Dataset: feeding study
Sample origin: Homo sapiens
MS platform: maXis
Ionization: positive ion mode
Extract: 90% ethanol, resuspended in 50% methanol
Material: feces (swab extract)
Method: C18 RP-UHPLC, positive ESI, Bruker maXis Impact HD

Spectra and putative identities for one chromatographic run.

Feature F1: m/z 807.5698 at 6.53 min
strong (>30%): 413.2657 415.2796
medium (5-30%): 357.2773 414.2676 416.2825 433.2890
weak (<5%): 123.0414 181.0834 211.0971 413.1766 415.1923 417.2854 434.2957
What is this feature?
Ion formula C48H80NaO8+; adduct and structure open. Confidence 1.00.

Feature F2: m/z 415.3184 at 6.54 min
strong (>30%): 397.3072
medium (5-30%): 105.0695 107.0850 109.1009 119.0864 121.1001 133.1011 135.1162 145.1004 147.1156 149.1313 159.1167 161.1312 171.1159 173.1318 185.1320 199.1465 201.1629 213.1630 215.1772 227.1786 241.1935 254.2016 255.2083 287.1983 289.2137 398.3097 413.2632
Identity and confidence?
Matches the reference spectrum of trihydroxycholestanoic acid. Formula C27H46O5, ion [M+H-2H2O]+, structure CC(CCCC(C)C1CCC2C3C(O)CC4CC(O)CCC4(C)C3CC(O)C12C)C(=O)O. Regioisomers cannot be ruled out by MS2.

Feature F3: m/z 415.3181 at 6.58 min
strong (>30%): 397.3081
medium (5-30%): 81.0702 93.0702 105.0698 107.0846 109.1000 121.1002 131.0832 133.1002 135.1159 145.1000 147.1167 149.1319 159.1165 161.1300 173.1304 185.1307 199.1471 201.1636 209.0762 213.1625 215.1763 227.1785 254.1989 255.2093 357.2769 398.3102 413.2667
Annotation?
trihydroxycholestanoic acid, C27H46O5, [M+H-2H2O]+, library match (level 2). SMILES CC(CCCC(C)C1CCC2C3C(O)CC4CC(O)CCC4(C)C3CC(O)C12C)C(=O)O No standard was run, so an isomer is possible.

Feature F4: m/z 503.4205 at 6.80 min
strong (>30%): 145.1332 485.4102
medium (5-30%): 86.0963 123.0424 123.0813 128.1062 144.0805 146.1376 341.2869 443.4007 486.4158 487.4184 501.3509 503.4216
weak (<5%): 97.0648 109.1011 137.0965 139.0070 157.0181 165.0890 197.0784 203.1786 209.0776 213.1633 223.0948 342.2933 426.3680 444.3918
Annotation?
C31H55N2O3+; most likely C31H54N2O3 as [M+H]+. No structure assigned. Confidence 0.93.
Structure candidates for C31H54N2O3 [M+H]+, most likely first: CC(=O)NCCCCCNC(=O)CCC(C)C1CCC2C3CCC4CC(O)CCC4(C)C3CCC12C (in silico) (0.19) | CC(=O)NCCCCCNC(=O)CCC(C)C1CCC2C3C(O)CC4CCCCC4(C)C3CCC12C (in silico) (0.04) | not listed (0.77)

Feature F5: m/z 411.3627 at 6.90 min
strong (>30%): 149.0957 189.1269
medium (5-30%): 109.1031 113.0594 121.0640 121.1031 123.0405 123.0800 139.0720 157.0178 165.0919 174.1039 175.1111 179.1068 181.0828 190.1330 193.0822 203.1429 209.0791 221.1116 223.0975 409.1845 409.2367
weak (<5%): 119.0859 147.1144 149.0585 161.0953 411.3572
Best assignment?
Ion formula C29H47O+; adduct and structure open. Another ion of the same compound would help confirm this. Confidence 0.92.

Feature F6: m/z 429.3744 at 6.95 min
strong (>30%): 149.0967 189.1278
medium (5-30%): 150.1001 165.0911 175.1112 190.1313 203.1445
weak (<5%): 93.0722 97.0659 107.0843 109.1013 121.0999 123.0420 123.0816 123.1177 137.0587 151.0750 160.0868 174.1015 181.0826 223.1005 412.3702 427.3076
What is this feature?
Fragments: 203.1445 C14H19O+, 189.1278 C13H17O+, 175.1112 C12H15O+, 165.0911 C10H13O2+, 149.0967 C10H13O+, 123.0816 C8H11O+. Ion formula C29H49O2+; adduct and structure open. Class: Prenol lipids. Confidence 1.00.
Structure candidates for C29H48O2 [M+H]+, most likely first: CC(C)=CCCC(C)CCCC(C)CCCC1(C)CCc2c(C)c(O)c(C)c(C)c2O1 (0.09) | Cc1cc(C)c2c(c1C)OC(C)(CCCC(C)CCCC(C)CCCC1(C)CO1)CC2 (in silico) (0.06) | Cc1cc(C)c2c(c1C)OC(C)(CCCC(C)CCCC(C)CCCC(C)C=O)CC2 (in silico) (0.04) | not listed (0.81)

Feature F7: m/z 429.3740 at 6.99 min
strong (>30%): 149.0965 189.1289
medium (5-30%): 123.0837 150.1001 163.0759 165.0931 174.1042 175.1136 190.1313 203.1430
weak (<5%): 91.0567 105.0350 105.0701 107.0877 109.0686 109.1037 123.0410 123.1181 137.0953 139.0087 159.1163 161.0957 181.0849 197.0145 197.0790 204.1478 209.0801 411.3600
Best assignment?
Peaks explained: 203.1430 C14H19O+, 189.1289 C13H17O+, 163.0759 C10H11O2+, 149.0965 C10H13O+. Ion formula C29H49O2+; adduct and structure open. Confidence 1.00.
Structure candidates for C29H48O2 [M+H]+, most likely first: CC(C)=CCCC(C)CCCC(C)CCCC1(C)CCc2c(C)c(O)c(C)c(C)c2O1 (0.09) | Cc1cc(C)c2c(c1C)OC(C)(CCCC(C)CCCC(C)CCCC1(C)CO1)CC2 (in silico) (0.06) | Cc1cc(C)c2c(c1C)OC(C)(CCCC(C)CCCC(C)CCCC(C)C=O)CC2 (in silico) (0.04) | not listed (0.81)

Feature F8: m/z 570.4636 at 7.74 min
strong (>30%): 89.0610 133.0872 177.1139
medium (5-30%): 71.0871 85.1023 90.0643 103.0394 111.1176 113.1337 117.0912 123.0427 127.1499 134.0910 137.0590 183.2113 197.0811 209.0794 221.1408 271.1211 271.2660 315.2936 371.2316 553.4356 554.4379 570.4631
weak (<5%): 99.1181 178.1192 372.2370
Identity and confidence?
Ion formula C29H64NO9+; adduct and structure open. Confidence 0.97.

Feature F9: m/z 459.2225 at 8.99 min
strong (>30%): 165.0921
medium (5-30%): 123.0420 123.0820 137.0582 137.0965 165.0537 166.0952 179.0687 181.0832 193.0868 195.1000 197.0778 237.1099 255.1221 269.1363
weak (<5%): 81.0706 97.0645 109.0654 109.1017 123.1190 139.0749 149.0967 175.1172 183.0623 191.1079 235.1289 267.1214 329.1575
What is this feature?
Not annotated.

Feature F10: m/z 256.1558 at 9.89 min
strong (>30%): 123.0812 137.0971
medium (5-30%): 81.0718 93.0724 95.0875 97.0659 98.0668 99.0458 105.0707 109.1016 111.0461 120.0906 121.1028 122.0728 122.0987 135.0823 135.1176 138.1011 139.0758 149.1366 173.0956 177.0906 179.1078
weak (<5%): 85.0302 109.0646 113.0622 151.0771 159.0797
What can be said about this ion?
Assigned ions: 139.0758 C8H11O2+, 137.0971 C9H13O+, 123.0812 C8H11O+, 97.0659 C6H9O+. Ion formula C13H22NO4+; adduct and structure open. Confidence 0.97.

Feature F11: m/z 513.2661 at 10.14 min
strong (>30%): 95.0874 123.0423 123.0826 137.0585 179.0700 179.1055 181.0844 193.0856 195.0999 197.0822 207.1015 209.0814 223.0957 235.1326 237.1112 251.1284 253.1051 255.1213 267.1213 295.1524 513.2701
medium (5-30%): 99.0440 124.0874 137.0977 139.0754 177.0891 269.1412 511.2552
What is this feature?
No annotation.

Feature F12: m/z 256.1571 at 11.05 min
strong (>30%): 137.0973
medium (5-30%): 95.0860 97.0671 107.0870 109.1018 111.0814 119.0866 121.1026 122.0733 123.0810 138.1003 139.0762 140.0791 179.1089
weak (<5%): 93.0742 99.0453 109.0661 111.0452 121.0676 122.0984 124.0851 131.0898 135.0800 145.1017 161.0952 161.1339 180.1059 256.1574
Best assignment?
Fragments: 137.0973 C9H13O+, 109.1018 C8H13+. Ion formula C13H22NO4+; adduct and structure open. Confidence 0.97.

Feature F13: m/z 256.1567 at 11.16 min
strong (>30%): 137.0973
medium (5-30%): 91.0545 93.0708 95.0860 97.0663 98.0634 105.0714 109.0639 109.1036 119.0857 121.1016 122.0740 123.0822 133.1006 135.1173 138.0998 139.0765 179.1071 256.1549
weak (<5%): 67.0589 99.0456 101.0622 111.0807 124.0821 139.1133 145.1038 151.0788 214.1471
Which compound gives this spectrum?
Ion formula C13H22NO4+; adduct and structure open. Confidence 0.97.

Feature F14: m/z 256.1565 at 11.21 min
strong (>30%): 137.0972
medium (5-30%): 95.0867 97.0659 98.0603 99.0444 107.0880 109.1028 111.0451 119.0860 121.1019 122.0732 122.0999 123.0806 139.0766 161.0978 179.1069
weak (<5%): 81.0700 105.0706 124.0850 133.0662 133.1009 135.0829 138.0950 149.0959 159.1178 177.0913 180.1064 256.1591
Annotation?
Ion formula C13H22NO4+; adduct and structure open. Confidence 0.97.
